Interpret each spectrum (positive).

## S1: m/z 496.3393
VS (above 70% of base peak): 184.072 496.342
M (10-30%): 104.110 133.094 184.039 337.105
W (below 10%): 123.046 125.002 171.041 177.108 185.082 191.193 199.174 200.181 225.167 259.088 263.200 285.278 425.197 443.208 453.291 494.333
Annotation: Ion formula C24H51NO7P+; adduct and structure open. Estimated probability 0.96. RT 349 s.
Annotated peaks: 496.342 precursor; 285.278 C18H37O2+; 263.200 C17H27O2+; 185.082 C9H13O4+; 184.072 C5H15NO4P+; 171.041 C4H12O5P+

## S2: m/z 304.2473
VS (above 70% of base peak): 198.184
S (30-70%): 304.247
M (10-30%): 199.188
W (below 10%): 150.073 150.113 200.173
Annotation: Ion C16H34NO4+, likely [M+H]+ of C16H33NO4; structure open. Estimated probability 0.99. RT 278 s.
Annotated peaks: 304.247 precursor; 198.184 C12H24NO+
Chance of each structure for C16H33NO4 [M+H]+: 0.23 CCCCCCCCCC(=O)NCCOCCOCCO (in silico); 0.77 none of these

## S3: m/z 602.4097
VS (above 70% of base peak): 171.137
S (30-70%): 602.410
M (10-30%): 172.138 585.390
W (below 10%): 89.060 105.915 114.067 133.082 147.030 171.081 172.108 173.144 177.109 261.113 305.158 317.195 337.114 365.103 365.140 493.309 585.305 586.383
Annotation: Ion C28H60NO12+, likely [M+NH4]+ of C28H56O12; structure open. Estimated probability 0.93. RT 302 s.
Annotated peaks: 602.410 precursor; 585.390 C28H57O12+; 261.113 C15H17O4+; 171.137 C10H19O2+; 171.081 C12H11O+
Chance of each structure for C28H56O12 [M+NH4]+: 0.30 CCCCC(CC)C(=O)OCCOCCOCCOCCOCCOCCOCCOCCOCCOCCO; 0.28 CCCCCCCC(=O)OCCOCCOCCOCCOCCOCCOCCOCCOCCOCCO; 0.42 none of these

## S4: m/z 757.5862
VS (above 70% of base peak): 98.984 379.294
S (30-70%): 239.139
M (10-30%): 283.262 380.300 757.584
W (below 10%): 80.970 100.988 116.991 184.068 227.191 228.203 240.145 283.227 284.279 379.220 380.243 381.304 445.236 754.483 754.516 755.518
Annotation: Ion formula C40H87O8P2+; adduct and structure open. Estimated probability 0.98. RT 474 s.
Annotated peaks: 757.584 precursor; 379.294 C20H44O4P+; 283.262 C18H35O2+; 283.227 C17H31O3+; 239.139 C10H24O4P+; 98.984 H4O4P+

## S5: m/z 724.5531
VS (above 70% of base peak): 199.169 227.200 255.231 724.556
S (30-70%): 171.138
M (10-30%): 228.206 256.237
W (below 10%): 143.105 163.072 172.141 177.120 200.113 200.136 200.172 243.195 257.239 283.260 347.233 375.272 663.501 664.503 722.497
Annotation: Ion C38H78NO11+, likely [M+NH4]+ of C38H74O11; structure open. Estimated probability 0.96. RT 520 s.
Annotated peaks: 724.556 precursor; 255.231 C16H31O2+; 227.200 C14H27O2+; 199.169 C12H23O2+; 171.138 C10H19O2+
Chance of each structure for C38H74O11 [M+NH4]+: 0.48 CCCCCCCCCCCC(=O)OCCOCCOCCOCCOCCOCCOCCOCCOC(=O)CCCCCCCCC; 0.06 CCCCCCCCCCCCCC(=O)OCCOCCOCCOCCOCCOCCOCCOCCOC(=O)CCCCCCC (in silico); 0.46 none of these

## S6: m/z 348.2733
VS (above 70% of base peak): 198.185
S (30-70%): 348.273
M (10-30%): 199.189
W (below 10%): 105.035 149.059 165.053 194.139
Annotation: Ion C18H38NO5+, likely [M+H]+ of C18H37NO5; structure open. Estimated probability 1.00. RT 282 s.
Annotated peaks: 348.273 precursor; 198.185 C12H24NO+; 194.139 C8H20NO4+; 149.059 C9H9O2+
Chance of each structure for C18H37NO5 [M+H]+: 0.23 CCCCCCCCCC(=O)NCCOCCOCCOCCO (in silico); 0.77 none of these

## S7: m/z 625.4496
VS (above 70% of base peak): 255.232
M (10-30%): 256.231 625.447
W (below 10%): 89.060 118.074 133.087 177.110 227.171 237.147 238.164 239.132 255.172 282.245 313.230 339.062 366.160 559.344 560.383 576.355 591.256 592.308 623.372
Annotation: Ion formula C32H65O11+; adduct and structure open. Another ion of the same compound would help confirm this. Estimated probability 0.96. RT 417 s.
Annotated peaks: 625.447 precursor; 255.232 C16H31O2+; 89.060 C4H9O2+

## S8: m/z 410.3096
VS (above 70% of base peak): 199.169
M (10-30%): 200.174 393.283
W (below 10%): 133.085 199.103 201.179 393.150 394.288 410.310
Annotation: Ion C20H44NO7+, likely [M+NH4]+ of C20H40O7; structure open. Estimated probability 0.99. RT 337 s.
Annotated peaks: 410.310 precursor; 393.283 C20H41O7+; 199.169 C12H23O2+
Chance of each structure for C20H40O7 [M+NH4]+: 0.41 CCCCCCCCCC(=O)OCCOCCOCCOCCOCCO; 0.59 none of these

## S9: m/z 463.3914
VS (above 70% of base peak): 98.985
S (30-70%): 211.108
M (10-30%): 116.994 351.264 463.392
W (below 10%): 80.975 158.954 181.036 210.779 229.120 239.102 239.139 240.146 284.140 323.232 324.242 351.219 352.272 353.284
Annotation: Ion C26H56O4P+, likely [M+H]+ of C26H55O4P; structure open. Estimated probability 0.95. RT 576 s.
Annotated peaks: 463.392 precursor; 351.264 C18H40O4P+; 323.232 C16H36O4P+; 239.139 C10H24O4P+; 211.108 C8H20O4P+; 98.985 H4O4P+
Chance of each structure for C26H55O4P [M+H]+: 0.46 decyl dioctyl phosphate, CCCCCCCCCCOP(=O)(OCCCCCCCC)OCCCCCCCC; 0.08 decyl bis(6-methylheptyl) phosphate, CCCCCCCCCCOP(=O)(OCCCCCC(C)C)OCCCCCC(C)C; 0.03 bis(2-ethylhexyl) 8-methylnonyl phosphate, CCCCC(CC)COP(=O)(OCCCCCCCC(C)C)OCC(CC)CCCC; 0.03 CCCCCCCCCCOP(=O)(OCC(CC)CCCC)OCC(CC)CCCC (in silico); 0.40 none of these

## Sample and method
Species: Homo sapiens
MS platform: maXis
This injection: material: skin swab; extract: 80% methanol; method: reverse phase C18, positive ESI, maXis II; treatment: decomposition of donor body outdoors; clinical group: deceased
Study: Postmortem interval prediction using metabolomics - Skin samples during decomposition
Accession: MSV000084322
